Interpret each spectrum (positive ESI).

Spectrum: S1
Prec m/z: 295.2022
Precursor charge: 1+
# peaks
107.050 ; intensité 49 (C7H7O+ (C9H20N2O2 lost))
130.122 ; intensité 34
149.059 ; intensité 70 (C9H9O2+ (C7H18N2O lost))
164.088 ; intensité 20
206.118 ; intensité 1000 (C12H16NO2+ (C4H11NO lost))
207.122 ; intensité 78
220.134 ; intensité 22
257.155 ; intensité 21
278.180 ; intensité 41
295.204 ; intensité 934 (C16H27N2O3+ (precursor))
Call: C16H27N2O3+; most likely C16H26N2O3 as [M+H]+. No structure assigned. Confidence 0.85. Observed at 1.0 min.
Possible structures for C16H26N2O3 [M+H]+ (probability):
- O=C(CCc1ccc(O)cc1)NCCCNCCCCO (in silico): 20%
- not listed: 80%

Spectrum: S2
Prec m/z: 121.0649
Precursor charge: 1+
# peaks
77.040 ; intensité 37
78.983 ; intensité 29
82.036 ; intensité 41
91.054 ; intensité 42 (C7H7+ (CH2O lost))
93.068 ; intensité 47
96.032 ; intensité 29
96.983 ; intensité 29
103.055 ; intensité 246 (C8H7+ (H2O lost))
110.014 ; intensité 40
121.065 ; intensité 1000 (C8H9O+ (precursor))
Call: Ion formula C8H9O+; adduct and structure open. Confidence 0.99. Observed at 2.4 min.

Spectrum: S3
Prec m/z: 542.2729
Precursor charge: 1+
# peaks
218.106 ; intensité 381
265.154 ; intensité 377 (C14H21N2O3+)
313.179 ; intensité 423
458.227 ; intensité 978
459.239 ; intensité 410
488.236 ; intensité 584 (C27H28F2N7+ (3 H2O lost))
506.245 ; intensité 293 (C27H30F2N7O+ (2 H2O lost))
524.263 ; intensité 774 (C27H32F2N7O2+ (H2O lost))
525.267 ; intensité 281
542.269 ; intensité 1000 (C27H34F2N7O3+ (precursor))
Call: Level 4: C27H33F2N7O3 | [M+H]+. Observed at 2.6 min.

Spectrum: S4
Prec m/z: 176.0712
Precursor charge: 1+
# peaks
74.932 ; intensité 82
130.034 ; intensité 68
130.066 ; intensité 1000 (C9H8N+ (CH2O2 lost))
131.070 ; intensité 53
153.069 ; intensité 79
154.034 ; intensité 126
165.034 ; intensité 79
176.070 ; intensité 368 (C10H10NO2+ (precursor))
Call: C10H10NO2+; most likely C10H9NO2 as [M+H]+. No structure assigned. Confidence 0.93. Observed at 2.9 min.
Possible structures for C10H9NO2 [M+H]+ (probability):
- Indole-3-acetic acid, O=C(O)Cc1c[nH]c2ccccc12: 15%
- 2-(1H-isoindol-1-yl)acetic acid, O=C(O)CC1N=Cc2ccccc21: 3%
- not listed: 82%

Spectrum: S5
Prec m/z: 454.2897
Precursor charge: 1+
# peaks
155.009 ; intensité 23
216.060 ; intensité 54
282.277 ; intensité 93 (C18H36NO+ (C3H9O6P lost))
313.272 ; intensité 1000 (C19H37O3+ (C2H8NO4P lost))
314.275 ; intensité 235
393.240 ; intensité 84 (C19H38O6P+ (C2H7NO lost))
436.278 ; intensité 230
437.281 ; intensité 64
454.290 ; intensité 554 (C21H45NO7P+ (precursor))
Call: Lipid LPE 16:0 (C21H44NO7P, [M+H]+), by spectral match. The spectrum gives chain length, not branching or attachment site. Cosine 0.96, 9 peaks. Observed at 5.9 min.

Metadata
Species: Homo sapiens
Acquired on: impact
Preparation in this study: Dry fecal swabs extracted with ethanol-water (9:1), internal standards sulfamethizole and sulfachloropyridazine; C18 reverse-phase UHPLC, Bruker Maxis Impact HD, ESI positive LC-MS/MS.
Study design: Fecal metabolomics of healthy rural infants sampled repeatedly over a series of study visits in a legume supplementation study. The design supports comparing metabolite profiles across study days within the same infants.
Material: feces
Time: day 12
Method: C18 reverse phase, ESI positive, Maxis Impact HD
Clinical group: healthy
Extract: ethanol-water (9:1)
Study: Malawi Legume Study
